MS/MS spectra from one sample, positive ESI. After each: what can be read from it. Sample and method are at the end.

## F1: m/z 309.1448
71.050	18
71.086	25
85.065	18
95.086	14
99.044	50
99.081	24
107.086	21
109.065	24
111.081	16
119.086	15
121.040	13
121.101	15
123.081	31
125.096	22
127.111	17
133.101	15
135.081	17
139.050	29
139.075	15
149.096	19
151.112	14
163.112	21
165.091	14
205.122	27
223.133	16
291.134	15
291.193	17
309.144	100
Best ion formula, uncertain: C15H21N2O5+. (p = 0.59). Retention 2.9 min.
Assigned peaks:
- 71.050 = C4H7O+
- 71.086 = C5H11+
- 85.065 = C5H9O+
- 95.086 = C7H11+
- 99.044 = C5H7O2+
- 99.081 = C6H11O+
- 107.086 = C8H11+
- 109.065 = C7H9O+
- 111.081 = C7H11O+
- 119.086 = C9H11+
- 121.040 = C6H5N2O+
- 121.101 = C9H13+
- 125.096 = C8H13O+
- 127.111 = C8H15O+
- 133.101 = C10H13+
- 135.081 = C9H11O+
- 139.050 = C6H7N2O2+
- 139.075 = C8H11O2+
- 149.096 = C10H13O+
- 151.112 = C10H15O+
- 163.112 = C11H15O+
- 165.091 = C10H13O2+
- 205.122 = C13H17O2+
- 223.133 = C13H19O3+
- 291.134 = C15H19N2O4+
- 309.144 = C15H21N2O5+ (precursor)

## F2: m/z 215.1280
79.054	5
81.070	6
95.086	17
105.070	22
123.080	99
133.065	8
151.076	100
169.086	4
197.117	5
Ion formula C11H19O4+; adduct and structure open. (p = 1.00). Retention 2.9 min.
Assigned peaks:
- 79.054 = C6H7+
- 81.070 = C6H9+
- 95.086 = C7H11+
- 105.070 = C8H9+
- 133.065 = C9H9O+
- 151.076 = C9H11O2+
- 197.117 = C11H17O3+

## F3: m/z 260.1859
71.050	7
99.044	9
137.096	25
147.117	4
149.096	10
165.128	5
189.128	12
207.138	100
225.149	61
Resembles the [M+NH4]+ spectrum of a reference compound (CC(C)(O)C1CC=C(CCO)C(O)C1, m/z 218.1751); the precursor differs by +C2H2O. Likely C13H22O4, observed as [M+NH4]+. The link is tentative. Retention 2.9 min.
Assigned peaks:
- 137.096 = C9H13O+
- 147.117 = C11H15+
- 149.096 = C10H13O+
- 165.128 = C11H17O+
- 189.128 = C13H17O+
- 207.138 = C13H19O2+
- 225.149 = C13H21O3+

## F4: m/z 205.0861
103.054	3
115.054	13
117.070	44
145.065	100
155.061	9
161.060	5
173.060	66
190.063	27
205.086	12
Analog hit: Sinapyl alcohol | COc1cc(C=CCO)cc(OC)c1O | [M+H-H2O]+ | delta +12.0000 | +C. Ion formula C12H13O3+. The formula is firmer than the structure. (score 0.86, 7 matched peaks). Retention 2.9 min.
Assigned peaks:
- 103.054 = C8H7+
- 115.054 = C9H7+
- 117.070 = C9H9+
- 145.065 = C10H9O+
- 161.060 = C10H9O2+
- 173.060 = C11H9O2+
- 205.086 = C12H13O3+ (precursor)

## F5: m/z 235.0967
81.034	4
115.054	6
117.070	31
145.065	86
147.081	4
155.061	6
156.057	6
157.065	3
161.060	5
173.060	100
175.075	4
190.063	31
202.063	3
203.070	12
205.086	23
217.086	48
Ion formula C13H15O4+; adduct and structure open. (p = 1.00). Retention 2.9 min.
Assigned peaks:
- 115.054 = C9H7+
- 117.070 = C9H9+
- 145.065 = C10H9O+
- 147.081 = C10H11O+
- 161.060 = C10H9O2+
- 173.060 = C11H9O2+
- 190.063 = C11H10O3+•
- 203.070 = C12H11O3+
- 205.086 = C12H13O3+
- 217.086 = C13H13O3+

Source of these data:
Organism: Homo sapiens
Instrument: Q Exactive
Sample: material: skin swab
Study: Pharm vs Control Skin study
Repository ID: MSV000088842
